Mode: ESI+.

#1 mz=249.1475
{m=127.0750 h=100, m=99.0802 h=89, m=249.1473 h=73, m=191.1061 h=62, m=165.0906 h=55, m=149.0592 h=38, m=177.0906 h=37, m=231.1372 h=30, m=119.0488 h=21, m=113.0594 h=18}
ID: The ion is C15H21O3+. (p = 0.99). Eluted at 7.7 min.
Assigned peaks: 249.1473 C15H21O3+ precursor; 231.1372 C15H19O2+ (H2O lost); 191.1061 C12H15O2+ (C3H6O lost); 177.0906 C11H13O2+ (C4H8O lost); 165.0906 C10H13O2+ (C5H8O lost); 149.0592 C9H9O2+; 127.0750 C7H11O2+; 119.0488 C8H7O+; 113.0594 C6H9O2+; 99.0802 C6H11O+

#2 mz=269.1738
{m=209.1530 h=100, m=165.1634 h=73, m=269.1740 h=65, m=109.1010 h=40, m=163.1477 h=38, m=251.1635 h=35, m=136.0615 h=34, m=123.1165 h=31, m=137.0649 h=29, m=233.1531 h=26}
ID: The ion is C15H25O4+. (p = 0.99). Eluted at 2.8 min.
Assigned peaks: 269.1740 C15H25O4+ precursor; 251.1635 C15H23O3+ (H2O lost); 233.1531 C15H21O2+ (2 H2O lost); 209.1530 C13H21O2+ (C2H4O2 lost); 165.1634 C12H21+; 163.1477 C12H19+; 123.1165 C9H15+; 109.1010 C8H13+

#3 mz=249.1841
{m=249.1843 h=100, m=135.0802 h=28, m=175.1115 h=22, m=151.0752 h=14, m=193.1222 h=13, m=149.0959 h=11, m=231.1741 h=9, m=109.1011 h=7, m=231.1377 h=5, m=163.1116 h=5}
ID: The ion is C16H25O2+. (p = 1.00). Eluted at 9.6 min.
Assigned peaks: 249.1843 C16H25O2+ precursor; 231.1741 C16H23O+ (H2O lost); 193.1222 C12H17O2+ (C4H8 lost); 175.1115 C12H15O+ (C4H10O lost); 163.1116 C11H15O+ (C5H10O lost); 151.0752 C9H11O2+ (C7H14 lost); 149.0959 C10H13O+; 135.0802 C9H11O+; 109.1011 C8H13+

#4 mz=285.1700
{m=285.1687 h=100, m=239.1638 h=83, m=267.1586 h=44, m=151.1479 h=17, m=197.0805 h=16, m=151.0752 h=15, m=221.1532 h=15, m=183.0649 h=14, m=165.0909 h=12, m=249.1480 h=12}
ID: The ion is C15H25O5+. (p = 1.00). Eluted at 3.0 min.
Assigned peaks: 285.1687 C15H25O5+ precursor; 267.1586 C15H23O4+ (H2O lost); 249.1480 C15H21O3+ (2 H2O lost); 239.1638 C14H23O3+ (CH2O2 lost); 221.1532 C14H21O2+ (CH2O2 + H2O lost); 197.0805 C10H13O4+ (C5H12O lost); 183.0649 C9H11O4+; 165.0909 C10H13O2+; 151.1479 C11H19+; 151.0752 C9H11O2+

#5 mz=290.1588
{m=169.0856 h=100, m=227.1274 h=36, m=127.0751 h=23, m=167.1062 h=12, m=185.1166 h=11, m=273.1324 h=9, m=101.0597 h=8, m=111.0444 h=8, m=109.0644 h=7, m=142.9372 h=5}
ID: The ion is C13H24NO6+. (p = 0.97). Eluted at 1.9 min.
Assigned peaks: 273.1324 C13H21O6+ (NH3 lost); 227.1274 C12H19O4+ (CH5NO2 lost); 185.1166 C10H17O3+; 169.0856 C9H13O3+; 167.1062 C10H15O2+; 127.0751 C7H11O2+; 111.0444 C6H7O2+; 109.0644 C7H9O+; 101.0597 C5H9O2+

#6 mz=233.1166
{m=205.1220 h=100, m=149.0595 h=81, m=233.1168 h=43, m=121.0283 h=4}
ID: The ion is C14H17O3+. Class: Organooxygen compounds. (p = 1.00). Eluted at 4.2 min.
Assigned peaks: 233.1168 C14H17O3+ precursor; 205.1220 C13H17O2+ (CO lost); 149.0595 C9H9O2+ (C5H8O lost)

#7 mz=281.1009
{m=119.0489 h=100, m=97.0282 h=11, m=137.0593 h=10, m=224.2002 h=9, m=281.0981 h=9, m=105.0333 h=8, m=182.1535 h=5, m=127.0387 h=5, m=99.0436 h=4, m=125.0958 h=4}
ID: The ion is C14H17O6+. (p = 0.95). Eluted at 7.6 min.
Assigned peaks: 281.0981 C14H17O6+ precursor; 137.0593 C8H9O2+; 127.0387 C6H7O3+; 119.0489 C8H7O+; 105.0333 C7H5O+; 97.0282 C5H5O2+

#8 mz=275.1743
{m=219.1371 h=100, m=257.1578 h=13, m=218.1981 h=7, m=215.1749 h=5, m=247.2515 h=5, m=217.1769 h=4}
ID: The ion is C16H23N2O2+. Another ion of the same compound would help confirm this. (p = 0.96). Eluted at 8.2 min.
Assigned peaks: 219.1371 C14H19O2+ (C2H4N2 lost)

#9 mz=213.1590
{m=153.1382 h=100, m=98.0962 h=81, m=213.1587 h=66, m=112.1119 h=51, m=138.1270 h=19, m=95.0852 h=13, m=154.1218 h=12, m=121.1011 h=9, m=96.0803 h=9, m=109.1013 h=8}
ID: The ion is C11H21N2O2+. (p = 0.99). Eluted at 1.3 min.
Assigned peaks: 213.1587 C11H21N2O2+ precursor; 154.1218 C9H16NO+ (C2H5NO lost); 153.1382 C9H17N2+ (C2H4O2 lost); 138.1270 C9H16N+ (C2H5NO2 lost); 121.1011 C9H13+ (C2H8N2O2 lost); 112.1119 C7H14N+; 109.1013 C8H13+; 98.0962 C6H12N+; 96.0803 C6H10N+; 95.0852 C7H11+

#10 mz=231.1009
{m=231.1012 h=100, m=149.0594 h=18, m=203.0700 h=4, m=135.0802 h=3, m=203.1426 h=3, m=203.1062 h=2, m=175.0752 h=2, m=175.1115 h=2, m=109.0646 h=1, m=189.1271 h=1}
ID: The ion is C14H15O3+. (p = 1.00). Eluted at 7.5 min.
Assigned peaks: 231.1012 C14H15O3+ precursor; 203.1062 C13H15O2+ (CO lost); 203.0700 C12H11O3+ (C2H4 lost); 175.1115 C12H15O+ (C2O2 lost); 175.0752 C11H11O2+ (C3H4O lost); 149.0594 C9H9O2+ (C5H6O lost); 135.0802 C9H11O+ (C5H4O2 lost); 109.0646 C7H9O+

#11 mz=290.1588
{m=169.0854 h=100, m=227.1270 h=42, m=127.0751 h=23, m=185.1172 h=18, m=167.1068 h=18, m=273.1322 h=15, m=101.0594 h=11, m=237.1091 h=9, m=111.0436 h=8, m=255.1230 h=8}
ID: The ion is C13H24NO6+. (p = 0.99). Eluted at 0.9 min.
Assigned peaks: 273.1322 C13H21O6+ (NH3 lost); 255.1230 C13H19O5+ (H2O + NH3 lost); 227.1270 C12H19O4+ (CH5NO2 lost); 185.1172 C10H17O3+; 169.0854 C9H13O3+; 167.1068 C10H15O2+; 127.0751 C7H11O2+; 111.0436 C6H7O2+; 101.0594 C5H9O2+

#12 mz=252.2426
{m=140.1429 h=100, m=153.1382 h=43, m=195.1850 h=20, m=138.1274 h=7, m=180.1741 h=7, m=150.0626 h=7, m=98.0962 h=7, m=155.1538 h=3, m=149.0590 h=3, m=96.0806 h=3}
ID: C15H30N3+; most likely C15H29N3 as [M+H]+. No structure assigned. (p = 0.98). Eluted at 10.5 min.
Assigned peaks: 195.1850 C12H23N2+ (C3H7N lost); 180.1741 C12H22N+ (C3H8N2 lost); 153.1382 C9H17N2+ (C6H13N lost); 140.1429 C9H18N+; 138.1274 C9H16N+; 98.0962 C6H12N+

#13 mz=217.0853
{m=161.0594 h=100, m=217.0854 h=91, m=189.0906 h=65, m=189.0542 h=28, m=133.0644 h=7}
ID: The ion is C13H13O3+. (p = 1.00). Eluted at 6.2 min.
Assigned peaks: 217.0854 C13H13O3+ precursor; 189.0906 C12H13O2+ (CO lost); 189.0542 C11H9O3+ (C2H4 lost); 161.0594 C10H9O2+ (C3H4O lost); 133.0644 C9H9O+ (C4H4O2 lost)

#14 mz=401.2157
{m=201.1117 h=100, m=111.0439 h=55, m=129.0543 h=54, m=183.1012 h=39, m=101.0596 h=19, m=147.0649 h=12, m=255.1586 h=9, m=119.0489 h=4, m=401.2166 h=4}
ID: The ion is C20H33O8+. Class: Carboxylic acids and derivatives. (p = 1.00). Eluted at 7.6 min.
Assigned peaks: 401.2166 C20H33O8+ precursor; 255.1586 C14H23O4+; 201.1117 C10H17O4+; 183.1012 C10H15O3+; 147.0649 C6H11O4+; 129.0543 C6H9O3+; 111.0439 C6H7O2+; 101.0596 C5H9O2+

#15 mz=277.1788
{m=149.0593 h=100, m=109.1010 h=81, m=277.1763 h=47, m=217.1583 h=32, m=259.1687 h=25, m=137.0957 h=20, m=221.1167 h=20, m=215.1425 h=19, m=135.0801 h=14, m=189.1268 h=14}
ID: The ion is C17H25O3+. (p = 1.00). Eluted at 9.3 min.
Assigned peaks: 277.1763 C17H25O3+ precursor; 259.1687 C17H23O2+ (H2O lost); 221.1167 C13H17O3+ (C4H8 lost); 217.1583 C15H21O+ (C2H4O2 lost); 215.1425 C15H19O+ (C2H6O2 lost); 189.1268 C13H17O+ (C4H8O2 lost); 149.0593 C9H9O2+; 137.0957 C9H13O+; 135.0801 C9H11O+; 109.1010 C8H13+

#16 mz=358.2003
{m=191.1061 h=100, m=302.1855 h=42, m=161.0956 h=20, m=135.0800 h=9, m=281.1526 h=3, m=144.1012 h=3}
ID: The ion is C21H28NO4+. Class: Benzene and substituted derivatives. (p = 1.00). Eluted at 9.6 min.
Assigned peaks: 302.1855 C19H26O3+•; 191.1061 C12H15O2+; 161.0956 C11H13O+; 135.0800 C9H11O+

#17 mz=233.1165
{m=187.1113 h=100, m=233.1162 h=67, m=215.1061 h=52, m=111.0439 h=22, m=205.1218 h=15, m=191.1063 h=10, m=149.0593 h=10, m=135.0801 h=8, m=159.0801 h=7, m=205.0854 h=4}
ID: C14H17O3+; most likely C14H16O3 as [M+H]+. No structure assigned. (p = 0.70). Eluted at 5.9 min.
Assigned peaks: 233.1162 C14H17O3+ precursor; 215.1061 C14H15O2+ (H2O lost); 205.1218 C13H17O2+ (CO lost); 205.0854 C12H13O3+ (C2H4 lost); 191.1063 C12H15O2+ (C2H2O lost); 187.1113 C13H15O+ (CH2O2 lost); 159.0801 C11H11O+ (C3H6O2 lost); 149.0593 C9H9O2+ (C5H8O lost); 135.0801 C9H11O+ (C5H6O2 lost); 111.0439 C6H7O2+

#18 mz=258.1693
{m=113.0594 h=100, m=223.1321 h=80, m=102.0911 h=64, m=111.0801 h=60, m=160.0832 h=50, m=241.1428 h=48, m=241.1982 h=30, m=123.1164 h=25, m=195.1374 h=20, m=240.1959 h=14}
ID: The ion is C13H24NO4+. (p = 1.00). Eluted at 5.7 min.
Assigned peaks: 241.1428 C13H21O4+ (NH3 lost); 223.1321 C13H19O3+ (H2O + NH3 lost); 195.1374 C12H19O2+ (CH5NO2 lost); 123.1164 C9H15+; 113.0594 C6H9O2+; 111.0801 C7H11O+

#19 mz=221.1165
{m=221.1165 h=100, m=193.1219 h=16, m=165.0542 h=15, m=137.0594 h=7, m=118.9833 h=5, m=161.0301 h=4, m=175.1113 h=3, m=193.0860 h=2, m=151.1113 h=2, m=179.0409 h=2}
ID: The ion is C13H17O3+. (p = 1.00). Eluted at 11.6 min.
Assigned peaks: 221.1165 C13H17O3+ precursor; 193.1219 C12H17O2+ (CO lost); 193.0860 C11H13O3+ (C2H4 lost); 175.1113 C12H15O+ (CH2O2 lost); 165.0542 C9H9O3+ (C4H8 lost); 151.1113 C10H15O+ (C3H2O2 lost); 137.0594 C8H9O2+ (C5H8O lost)

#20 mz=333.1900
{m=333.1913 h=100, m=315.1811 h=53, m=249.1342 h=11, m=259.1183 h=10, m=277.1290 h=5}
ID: C17H25N4O3+; most likely C17H24N4O3 as [M+H]+. No structure assigned. (p = 0.99). Eluted at 6.5 min.
Possible structures for C17H24N4O3 [M+H]+ (probability): CN(C)c1cc2c(cc1NC(=O)C(C)(C)C)n(C)c(=O)c(=O)n2C: 0.13; CC(C)c1cnc2c(c1NC(=O)C(C)(C)C)c(=O)n(C)c(=O)n2C: 0.07; CCCc1cnc2c(c1NC(=O)C(C)(C)C)c(=O)n(C)c(=O)n2C: 0.05; other: 0.75
Assigned peaks: 333.1913 C17H25N4O3+ precursor; 315.1811 C17H23N4O2+ (H2O lost); 277.1290 C13H17N4O3+ (C4H8 lost); 259.1183 C13H15N4O2+ (C4H10O lost); 249.1342 C12H17N4O2+ (C5H8O lost)

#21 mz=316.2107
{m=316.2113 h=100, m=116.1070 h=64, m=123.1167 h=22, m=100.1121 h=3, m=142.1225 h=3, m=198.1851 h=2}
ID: C16H30NO5+; most likely C16H29NO5 as [M+H]+. No structure assigned. (p = 0.98). Eluted at 3.9 min.
Possible structures for C16H29NO5 [M+H]+ (probability): CCCON1C(C)(C)CC(OC(=O)CCC(=O)O)CC1(C)C: 0.07; COCCN1C(C)(C)CC(OC(=O)CCC(=O)O)CC1(C)C (in silico): 0.06; other: 0.87
Assigned peaks: 316.2113 C16H30NO5+ precursor; 142.1225 C8H16NO+; 123.1167 C9H15+; 116.1070 C6H14NO+; 100.1121 C6H14N+

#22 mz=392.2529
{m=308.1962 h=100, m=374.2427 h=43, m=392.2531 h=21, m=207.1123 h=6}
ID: C21H34N3O4+; most likely C21H33N3O4 as [M+H]+. No structure assigned. Class: Benzene and substituted derivatives. (p = 0.99). Eluted at 11.7 min.
Possible structures for C21H33N3O4 [M+H]+ (probability): CC(C)(C)C(=O)Nc1cc(NC(=O)C(C)(C)C)c(O)c(NC(=O)C(C)(C)C)c1 (in silico): 0.04; CC(C)CC(=O)Nc1cc(NC(=O)CC(C)C)c(O)c(NC(=O)CC(C)C)c1 (in silico): 0.04; CCCCC(=O)Nc1cc(NC(=O)CCCC)c(O)c(NC(=O)CCCC)c1 (in silico): 0.03; other: 0.89
Assigned peaks: 392.2531 C21H34N3O4+ precursor; 374.2427 C21H32N3O3+ (H2O lost); 308.1962 C16H26N3O3+ (C5H8O lost); 207.1123 C11H15N2O2+

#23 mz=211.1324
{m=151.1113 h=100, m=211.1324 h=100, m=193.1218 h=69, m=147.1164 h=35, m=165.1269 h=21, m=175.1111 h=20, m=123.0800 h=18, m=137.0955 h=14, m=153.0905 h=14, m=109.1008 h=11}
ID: C12H19O3+; most likely C12H18O3 as [M+H]+. No structure assigned. (p = 0.84). Eluted at 5.0 min.
Assigned peaks: 211.1324 C12H19O3+ precursor; 193.1218 C12H17O2+ (H2O lost); 175.1111 C12H15O+ (2 H2O lost); 165.1269 C11H17O+ (CH2O2 lost); 153.0905 C9H13O2+ (C3H6O lost); 151.1113 C10H15O+ (C2H4O2 lost); 147.1164 C11H15+ (CH2O2 + H2O lost); 137.0955 C9H13O+ (C3H6O2 lost); 123.0800 C8H11O+ (C4H8O2 lost); 109.1008 C8H13+

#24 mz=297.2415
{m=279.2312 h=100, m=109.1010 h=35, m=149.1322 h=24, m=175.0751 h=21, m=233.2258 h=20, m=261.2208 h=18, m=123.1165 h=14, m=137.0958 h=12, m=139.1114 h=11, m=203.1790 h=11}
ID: The ion is C18H33O3+. (p = 1.00). Eluted at 11.1 min.
Assigned peaks: 279.2312 C18H31O2+ (H2O lost); 261.2208 C18H29O+ (2 H2O lost); 233.2258 C17H29+ (CH2O2 + H2O lost); 203.1790 C15H23+ (C3H10O3 lost); 149.1322 C11H17+; 139.1114 C9H15O+; 137.0958 C9H13O+; 123.1165 C9H15+; 109.1010 C8H13+

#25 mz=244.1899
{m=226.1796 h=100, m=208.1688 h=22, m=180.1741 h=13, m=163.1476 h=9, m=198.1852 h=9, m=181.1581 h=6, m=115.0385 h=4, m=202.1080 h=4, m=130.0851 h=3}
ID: C13H26NO3+; most likely C13H25NO3 as [M+H]+. No structure assigned. (p = 0.95). Eluted at 4.0 min.
Possible structures for C13H25NO3 [M+H]+ (probability): 13-amino-13-oxotridecanoic acid, NC(=O)CCCCCCCCCCCC(=O)O (in silico): 0.08; N-Undecanoylglycine, CCCCCCCCCCC(=O)NCC(=O)O: 0.05; NCCCC(=O)CCCCCCCCC(=O)O (in silico): 0.04; other: 0.83
Assigned peaks: 226.1796 C13H24NO2+ (H2O lost); 208.1688 C13H22NO+ (2 H2O lost); 198.1852 C12H24NO+ (CH2O2 lost); 181.1581 C12H21O+ (CH5NO2 lost); 180.1741 C12H22N+ (CH2O2 + H2O lost); 163.1476 C12H19+ (CH7NO3 lost); 115.0385 C5H7O3+

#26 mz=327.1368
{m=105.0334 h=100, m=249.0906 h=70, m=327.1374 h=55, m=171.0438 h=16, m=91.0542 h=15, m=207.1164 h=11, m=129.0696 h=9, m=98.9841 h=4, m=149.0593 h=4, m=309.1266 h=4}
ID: C23H19O2+; most likely C23H18O2 as [M+H]+. No structure assigned. (p = 0.95). Eluted at 10.7 min.
Possible structures for C23H18O2 [M+H]+ (probability): (2,5-diphenyl-2,3-dihydrofuran-4-yl)-phenylmethanone, O=C(C1=C(c2ccccc2)OC(c2ccccc2)C1)c1ccccc1: 0.10; (2-benzoyl-3-phenylcyclopropyl)-phenylmethanone, O=C(c1ccccc1)C1C(C(=O)c2ccccc2)C1c1ccccc1: 0.08; (1-benzoyl-2-phenylcyclopropyl)-phenylmethanone, O=C(c1ccccc1)C1(C(=O)c2ccccc2)CC1c1ccccc1: 0.05; other: 0.77
Assigned peaks: 327.1374 C23H19O2+ precursor; 249.0906 C17H13O2+ (C6H6 lost); 207.1164 C16H15+; 171.0438 C11H7O2+; 149.0593 C9H9O2+; 129.0696 C10H9+; 105.0334 C7H5O+; 91.0542 C7H7+

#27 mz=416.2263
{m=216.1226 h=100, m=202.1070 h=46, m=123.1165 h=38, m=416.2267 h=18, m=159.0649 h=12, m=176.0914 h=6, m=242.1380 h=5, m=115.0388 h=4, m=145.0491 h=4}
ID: C20H34NO8+; most likely C20H33NO8 as [M+H]+. No structure assigned. (p = 0.98). Eluted at 4.1 min.
Possible structures for C20H33NO8 [M+H]+ (probability): COC(=O)CCC(=O)OCCN1C(C)(C)CC(OC(=O)CCC(=O)O)CC1(C)C (in silico): 0.17; other: 0.83
Assigned peaks: 416.2267 C20H34NO8+ precursor; 242.1380 C12H20NO4+; 216.1226 C10H18NO4+; 202.1070 C9H16NO4+; 176.0914 C7H14NO4+; 159.0649 C7H11O4+; 123.1165 C9H15+

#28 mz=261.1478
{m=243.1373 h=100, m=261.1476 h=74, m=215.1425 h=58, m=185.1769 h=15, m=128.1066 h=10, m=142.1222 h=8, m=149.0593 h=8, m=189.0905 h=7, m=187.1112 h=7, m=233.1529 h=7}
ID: C16H21O3+; most likely C16H20O3 as [M+H]+. No structure assigned. (p = 0.84). Eluted at 10.1 min.
Assigned peaks: 261.1476 C16H21O3+ precursor; 243.1373 C16H19O2+ (H2O lost); 233.1529 C15H21O2+ (CO lost); 215.1425 C15H19O+ (CH2O2 lost); 189.0905 C12H13O2+ (C4H8O lost); 187.1112 C13H15O+ (C3H6O2 lost); 149.0593 C9H9O2+

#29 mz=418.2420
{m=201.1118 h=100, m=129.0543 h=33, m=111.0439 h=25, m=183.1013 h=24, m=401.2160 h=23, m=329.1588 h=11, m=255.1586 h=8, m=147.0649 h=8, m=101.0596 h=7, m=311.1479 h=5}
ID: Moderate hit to (AA-BD)2 cylic, O=C1CCCCC(=O)OCCCCOC(=O)CCCCC(=O)OCCCCO1; C20H32O8 as [M+NH4]+. The formula is firmer than the structure. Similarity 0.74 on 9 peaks. Eluted at 7.4 min.
Assigned peaks: 401.2160 C20H33O8+ (NH3 lost); 255.1586 C14H23O4+; 201.1118 C10H17O4+; 183.1013 C10H15O3+; 147.0649 C6H11O4+; 129.0543 C6H9O3+; 111.0439 C6H7O2+; 101.0596 C5H9O2+

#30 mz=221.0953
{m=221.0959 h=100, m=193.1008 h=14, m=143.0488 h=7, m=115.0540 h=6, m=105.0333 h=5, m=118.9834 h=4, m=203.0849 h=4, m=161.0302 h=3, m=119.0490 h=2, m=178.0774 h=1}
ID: The ion is C16H13O+. (p = 1.00). Eluted at 10.4 min.
Assigned peaks: 221.0959 C16H13O+ precursor; 203.0849 C16H11+ (H2O lost); 193.1008 C15H13+ (CO lost); 143.0488 C10H7O+ (C6H6 lost); 119.0490 C8H7O+; 115.0540 C9H7+; 105.0333 C7H5O+

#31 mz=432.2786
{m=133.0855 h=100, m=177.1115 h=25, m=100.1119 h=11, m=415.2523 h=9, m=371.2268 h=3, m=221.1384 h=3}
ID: Best structure, with high confidence: Nonaethylene glycol, OCCOCCOCCOCCOCCOCCOCCOCCOCCO (C18H38O10, [M+NH4]+). Class: Organooxygen compounds. (p = 0.92). Eluted at 3.9 min.
Possible structures for C18H38O10 [M+NH4]+ (probability): Nonaethylene glycol, OCCOCCOCCOCCOCCOCCOCCOCCOCCO: 0.92; other: 0.08
Assigned peaks: 415.2523 C18H39O10+ (NH3 lost); 177.1115 C8H17O4+; 133.0855 C6H13O3+

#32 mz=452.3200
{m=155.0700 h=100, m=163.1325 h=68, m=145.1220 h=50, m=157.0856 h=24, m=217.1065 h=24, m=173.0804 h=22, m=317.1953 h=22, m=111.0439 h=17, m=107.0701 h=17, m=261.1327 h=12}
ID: Bis[2-(2-butoxyethoxy)ethyl] hexandioate, CCCCOCCOCCOC(=O)CCCCC(=O)OCCOCCOCCCC or a close isomer (C22H42O8, [M+NH4]+). (p = 0.94). Eluted at 11.5 min.
Possible structures for C22H42O8 [M+NH4]+ (probability): Bis[2-(2-butoxyethoxy)ethyl] hexandioate, CCCCOCCOCCOC(=O)CCCCC(=O)OCCOCCOCCCC: 0.36; bis[2-[2-(2-methylpropoxy)ethoxy]ethyl] hexanedioate, CC(C)COCCOCCOC(=O)CCCCC(=O)OCCOCCOCC(C)C: 0.07; bis[2-(2-butoxyethoxy)ethyl] 3-methylpentanedioate, CCCCOCCOCCOC(=O)CC(C)CC(=O)OCCOCCOCCCC: 0.03; other: 0.54
Assigned peaks: 217.1065 C10H17O5+; 173.0804 C8H13O4+; 163.1325 C8H19O3+; 157.0856 C8H13O3+; 155.0700 C8H11O3+; 145.1220 C8H17O2+; 111.0439 C6H7O2+; 107.0701 C4H11O3+

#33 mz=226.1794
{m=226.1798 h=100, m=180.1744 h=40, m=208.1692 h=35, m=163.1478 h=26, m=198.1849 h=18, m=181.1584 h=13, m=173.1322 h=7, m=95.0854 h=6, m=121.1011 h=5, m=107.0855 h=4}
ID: The ion is C13H24NO2+. (p = 1.00). Eluted at 4.0 min.
Assigned peaks: 226.1798 C13H24NO2+ precursor; 208.1692 C13H22NO+ (H2O lost); 198.1849 C12H24NO+ (CO lost); 181.1584 C12H21O+ (CH3NO lost); 180.1744 C12H22N+ (CH2O2 lost); 173.1322 C13H17+ (2 H2O + NH3 lost); 163.1478 C12H19+ (CH5NO2 lost); 121.1011 C9H13+; 107.0855 C8H11+; 95.0854 C7H11+

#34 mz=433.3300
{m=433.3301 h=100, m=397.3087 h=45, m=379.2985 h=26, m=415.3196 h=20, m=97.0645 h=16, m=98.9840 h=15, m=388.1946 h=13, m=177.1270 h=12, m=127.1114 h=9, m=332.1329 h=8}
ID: The ion is C27H45O4+. Class: Steroids and steroid derivatives. (p = 1.00). Eluted at 10.5 min.
Assigned peaks: 433.3301 C27H45O4+ precursor; 415.3196 C27H43O3+ (H2O lost); 397.3087 C27H41O2+ (2 H2O lost); 379.2985 C27H39O+ (3 H2O lost); 177.1270 C12H17O+; 127.1114 C8H15O+; 97.0645 C6H9O+

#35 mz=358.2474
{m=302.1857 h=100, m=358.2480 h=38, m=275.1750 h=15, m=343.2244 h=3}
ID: C21H32N3O2+; most likely C21H31N3O2 as [M+H]+. No structure assigned. (p = 0.97). Eluted at 8.3 min.
Assigned peaks: 358.2480 C21H32N3O2+ precursor; 302.1857 C17H24N3O2+ (C4H8 lost); 275.1750 C16H23N2O2+ (C5H9N lost)

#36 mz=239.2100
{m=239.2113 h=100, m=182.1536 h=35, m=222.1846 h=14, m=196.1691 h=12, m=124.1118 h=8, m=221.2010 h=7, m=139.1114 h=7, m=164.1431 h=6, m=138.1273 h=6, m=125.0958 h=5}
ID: C14H27N2O+; most likely C14H26N2O as [M+H]+. No structure assigned. (p = 0.71). Eluted at 9.2 min.
Assigned peaks: 239.2113 C14H27N2O+ precursor; 222.1846 C14H24NO+ (NH3 lost); 221.2010 C14H25N2+ (H2O lost); 196.1691 C12H22NO+ (C2H5N lost); 182.1536 C11H20NO+ (C3H7N lost); 164.1431 C11H18N+ (C3H9NO lost); 139.1114 C9H15O+; 138.1273 C9H16N+; 125.0958 C8H13O+; 124.1118 C8H14N+

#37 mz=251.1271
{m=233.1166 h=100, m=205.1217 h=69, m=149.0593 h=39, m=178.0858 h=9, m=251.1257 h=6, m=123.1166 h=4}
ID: C14H19O4+; most likely C14H18O4 as [M+H]+. No structure assigned. Class: Organooxygen compounds. (p = 0.99). Eluted at 4.2 min.
Possible structures for C14H18O4 [M+H]+ (probability): 5-(4-ethoxyphenyl)-3-methyl-5-oxopentanoic acid, CCOc1ccc(C(=O)CC(C)CC(=O)O)cc1: 0.22; 6-(4-ethoxyphenyl)-6-oxohexanoic acid, CCOc1ccc(C(=O)CCCCC(=O)O)cc1: 0.17; other: 0.61
Assigned peaks: 251.1257 C14H19O4+ precursor; 233.1166 C14H17O3+ (H2O lost); 205.1217 C13H17O2+ (CH2O2 lost); 149.0593 C9H9O2+

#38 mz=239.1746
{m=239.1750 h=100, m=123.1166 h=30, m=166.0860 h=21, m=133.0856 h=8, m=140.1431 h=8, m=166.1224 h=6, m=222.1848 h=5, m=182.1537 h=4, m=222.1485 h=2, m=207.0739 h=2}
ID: Ion formula probably C13H23N2O2+. (p = 0.51). Eluted at 4.0 min.
Possible structures for C13H22N2O2 [M+H]+ (probability): 1-(2,2,6,6-tetramethylpiperidin-4-yl)pyrrolidine-2,5-dione, CC1(C)CC(N2C(=O)CCC2=O)CC(C)(C)N1: 0.18; 1-(2,2,6,6-tetramethylpiperidin-4-yl)pyrrolidine-2,4-dione, CC1(C)CC(N2CC(=O)CC2=O)CC(C)(C)N1: 0.04; other: 0.78
Assigned peaks: 239.1750 C13H23N2O2+ precursor; 222.1485 C13H20NO2+ (NH3 lost); 182.1537 C11H20NO+ (C2H3NO lost); 166.1224 C10H16NO+ (C3H7NO lost); 166.0860 C9H12NO2+ (C4H11N lost); 140.1431 C9H18N+ (C4H5NO2 lost); 123.1166 C9H15+

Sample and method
Organism: Homo sapiens
MS platform: LTQ Orbitrap Velos
Sample metadata: method: lipidomics, positive mode, LTQ Orbitrap Velos, HSS T3 column; material: primary human airway epithelial cells; time: 48 h; treatment: mock infection; extract: MPLEx chloroform/methanol, organic phase
Dataset: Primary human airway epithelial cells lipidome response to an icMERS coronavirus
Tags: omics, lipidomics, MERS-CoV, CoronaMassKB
